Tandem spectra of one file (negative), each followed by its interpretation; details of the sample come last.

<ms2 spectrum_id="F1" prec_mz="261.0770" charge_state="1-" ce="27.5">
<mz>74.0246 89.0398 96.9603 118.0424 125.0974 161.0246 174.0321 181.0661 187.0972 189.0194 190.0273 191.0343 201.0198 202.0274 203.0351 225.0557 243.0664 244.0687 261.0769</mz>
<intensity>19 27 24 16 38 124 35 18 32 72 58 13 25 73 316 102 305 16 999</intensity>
<annotation>"" "C7H5-" "" "" "" "C9H5O3-" "C10H6O3-•" "C13H9O- (CH4O4 lost)" "" "" "C10H6O4-•" "C10H7O4- (C4H6O lost)" "" "C11H6O4-•" "C11H7O4- (C3H6O lost)" "C14H9O3- (2 H2O lost)" "C14H11O4- (H2O lost)" "" "C14H13O5- (precursor)"</annotation>
</ms2>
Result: Ion C14H13O5-, likely [M-H]- of C14H14O5; structure open. Estimated probability 0.99.

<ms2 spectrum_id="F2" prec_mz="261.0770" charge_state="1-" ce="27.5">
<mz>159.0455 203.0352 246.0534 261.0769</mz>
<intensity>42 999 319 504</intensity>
<annotation>"C10H7O2-" "C11H7O4- (C3H6O lost)" "C13H10O5-•" "C14H13O5- (precursor)"</annotation>
</ms2>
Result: Ion C14H13O5-, likely [M-H]- of C14H14O5; structure open. Estimated probability 0.99.
Candidates for C14H14O5 [M-H]-, with the chance of each: 7-hydroxy-4-methoxy-3-(3-oxobutyl)chromen-2-one, COc1c(CCC(C)=O)c(=O)oc2cc(O)ccc12 (0.16) | something else (0.84)

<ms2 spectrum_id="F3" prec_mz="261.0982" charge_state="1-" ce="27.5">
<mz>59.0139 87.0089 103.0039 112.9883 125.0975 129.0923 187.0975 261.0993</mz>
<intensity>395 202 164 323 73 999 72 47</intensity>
<annotation>"C2H3O2-" "C3H3O3-" "C3H3O4-" "C4HO4-" "C8H13O-" "C7H13O2-" "C9H15O4- (C2H2O3 lost)" "C11H17O7- (precursor)"</annotation>
</ms2>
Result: Ion C11H17O7-, likely [M-H]- of C11H18O7; structure open. Estimated probability 0.99.

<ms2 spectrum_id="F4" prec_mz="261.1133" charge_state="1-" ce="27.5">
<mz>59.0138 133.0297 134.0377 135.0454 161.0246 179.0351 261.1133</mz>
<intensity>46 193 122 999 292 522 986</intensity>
<annotation>"C2H3O2-" "C8H5O2-" "C8H6O2-•" "C8H7O2-" "C9H5O3-" "C9H7O4- (C6H10 lost)" "C15H17O4- (precursor)"</annotation>
</ms2>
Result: Ion C15H17O4-, likely [M-H]- of C15H18O4; structure open. Likely class: Cinnamic acids and derivatives. Estimated probability 0.99.
Candidates for C15H18O4 [M-H]-, with the chance of each: CCC=CCCOC(=O)C=Cc1ccc(O)c(O)c1 (in silico) (0.16) | cyclohexyl (E)-3-(3,4-dihydroxyphenyl)prop-2-enoate, O=C(C=Cc1ccc(O)c(O)c1)OC1CCCCC1 (0.13) | something else (0.71)

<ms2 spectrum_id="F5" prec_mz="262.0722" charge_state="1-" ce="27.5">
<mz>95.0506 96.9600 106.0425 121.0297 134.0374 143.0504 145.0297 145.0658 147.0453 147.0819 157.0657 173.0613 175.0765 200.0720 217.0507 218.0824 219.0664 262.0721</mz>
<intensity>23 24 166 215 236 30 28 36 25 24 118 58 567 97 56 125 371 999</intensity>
<annotation>"C6H7O-" "" "C7H6O-•" "C7H5O2-" "C8H6O2-•" "C10H7O-" "C9H5O2-" "C10H9O-" "C9H7O2-" "C10H11O-" "C11H9O-" "C11H9O2- (C2H3NO3 lost)" "C11H11O2- (C2HNO3 lost)" "C12H10NO2- (CH2O3 lost)" "C12H9O4- (CH3NO lost)" "C12H12NO3- (CO2 lost)" "C12H11O4- (HNCO lost)" "C13H12NO5- (precursor)"</annotation>
</ms2>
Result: The ion is C13H12NO5-. Estimated probability 0.98.

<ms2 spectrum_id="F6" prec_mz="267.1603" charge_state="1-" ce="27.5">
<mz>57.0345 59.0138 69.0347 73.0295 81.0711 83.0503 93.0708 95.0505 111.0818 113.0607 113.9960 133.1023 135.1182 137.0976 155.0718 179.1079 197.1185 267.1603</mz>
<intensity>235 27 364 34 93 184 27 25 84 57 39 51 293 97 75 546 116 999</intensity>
<annotation>"C3H5O-" "C2H3O2-" "C4H5O-" "C3H5O2-" "C6H9-" "C5H7O-" "C7H9-" "C6H7O-" "C7H11O-" "C6H9O2-" "" "C10H13-" "C10H15-" "C9H13O-" "C8H11O3-" "C11H15O2- (C4H8O2 lost)" "C11H17O3- (C4H6O lost)" "C15H23O4- (precursor)"</annotation>
</ms2>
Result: Ion C15H23O4-, likely [M-H]- of C15H24O4; structure open. Estimated probability 0.99.

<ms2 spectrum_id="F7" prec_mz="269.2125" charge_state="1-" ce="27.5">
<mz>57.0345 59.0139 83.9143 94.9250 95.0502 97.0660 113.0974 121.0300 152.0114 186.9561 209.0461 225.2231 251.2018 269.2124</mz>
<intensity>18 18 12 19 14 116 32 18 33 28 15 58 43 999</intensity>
<annotation>"C3H5O-" "C2H3O2-" "" "" "C6H7O-" "C6H9O-" "C7H13O-" "" "" "" "" "C15H29O- (CO2 lost)" "C16H27O2- (H2O lost)" "C16H29O3- (precursor)"</annotation>
</ms2>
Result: The ion is C16H29O3-. Estimated probability 1.00.

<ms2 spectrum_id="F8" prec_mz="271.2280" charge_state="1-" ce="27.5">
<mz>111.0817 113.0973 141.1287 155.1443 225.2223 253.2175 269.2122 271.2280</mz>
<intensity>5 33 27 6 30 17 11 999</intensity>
<annotation>"C7H11O-" "C7H13O-" "C9H17O-" "C10H19O-" "C15H29O- (CH2O2 lost)" "C16H29O2- (H2O lost)" "" "C16H31O3- (precursor)"</annotation>
</ms2>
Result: The ion is C16H31O3-. Likely class: Fatty Acyls. Estimated probability 1.00.

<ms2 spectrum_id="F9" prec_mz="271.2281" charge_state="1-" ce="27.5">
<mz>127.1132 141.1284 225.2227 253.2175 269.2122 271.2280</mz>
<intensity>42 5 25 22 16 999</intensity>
<annotation>"C8H15O-" "C9H17O-" "C15H29O- (CH2O2 lost)" "C16H29O2- (H2O lost)" "" "C16H31O3- (precursor)"</annotation>
</ms2>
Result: The ion is C16H31O3-. Estimated probability 1.00.

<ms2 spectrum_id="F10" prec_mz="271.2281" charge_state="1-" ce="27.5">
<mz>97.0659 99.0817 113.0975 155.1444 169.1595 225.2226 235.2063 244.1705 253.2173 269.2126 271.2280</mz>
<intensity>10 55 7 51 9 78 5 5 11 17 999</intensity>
<annotation>"C6H9O-" "C6H11O-" "C7H13O-" "C10H19O-" "C11H21O-" "C15H29O- (CH2O2 lost)" "C16H27O- (2 H2O lost)" "" "C16H29O2- (H2O lost)" "" "C16H31O3- (precursor)"</annotation>
</ms2>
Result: The ion is C16H31O3-. Estimated probability 1.00.

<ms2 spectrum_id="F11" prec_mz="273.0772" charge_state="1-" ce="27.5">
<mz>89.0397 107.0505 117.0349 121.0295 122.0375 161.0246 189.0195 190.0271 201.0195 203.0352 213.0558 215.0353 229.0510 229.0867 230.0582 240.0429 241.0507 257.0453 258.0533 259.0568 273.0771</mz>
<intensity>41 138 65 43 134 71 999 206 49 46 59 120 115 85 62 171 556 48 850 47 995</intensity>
<annotation>"C7H5-" "C7H7O-" "C8H5O-" "C7H5O2-" "C7H6O2-•" "C9H5O3-" "" "C10H6O4-•" "" "C11H7O4- (C4H6O lost)" "C13H9O3- (C2H4O2 lost)" "C12H7O4- (C3H6O lost)" "C13H9O4- (C2H4O lost)" "C14H13O3- (CO2 lost)" "" "C14H8O4-•" "C14H9O4- (CH4O lost)" "C14H9O5- (CH4 lost)" "C14H10O5-•" "" "C15H13O5- (precursor)"</annotation>
</ms2>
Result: Ion C15H13O5-, likely [M-H]- of C15H14O5; structure open. Estimated probability 0.97.

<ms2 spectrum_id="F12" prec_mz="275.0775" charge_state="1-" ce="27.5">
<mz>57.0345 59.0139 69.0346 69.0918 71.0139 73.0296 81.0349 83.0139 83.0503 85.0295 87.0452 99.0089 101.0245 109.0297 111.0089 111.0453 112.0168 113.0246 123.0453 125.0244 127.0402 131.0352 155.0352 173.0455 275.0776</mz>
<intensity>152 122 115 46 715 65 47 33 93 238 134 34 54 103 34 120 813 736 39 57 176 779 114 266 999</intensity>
<annotation>"C3H5O-" "C2H3O2-" "C4H5O-" "" "C3H3O2-" "C3H5O2-" "C5H5O-" "C4H3O2-" "C5H7O-" "C4H5O2-" "C4H7O2-" "C4H3O3-" "C4H5O3-" "C6H5O2-" "C5H3O3-" "C6H7O2-" "C5H4O3-•" "C5H5O3-" "C7H7O2-" "C6H5O3-" "C6H7O3-" "C5H7O4-" "C7H7O4-" "C7H9O5-" "C11H15O8- (precursor)"</annotation>
</ms2>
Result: Ion C11H15O8-, likely [M-H]- of C11H16O8; structure open. Estimated probability 0.99.
Candidates for C11H16O8 [M-H]-, with the chance of each: CC1=C(OC2OC(CO)C(O)C(O)C2O)C(=O)CO1 (0.13) | something else (0.87)

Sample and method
Source given for the study: Clematis chinensis
Instrument: Q Exactive
Data set: Reference metabolome of Clematis chinensis, several tissues, redundant spectra removed
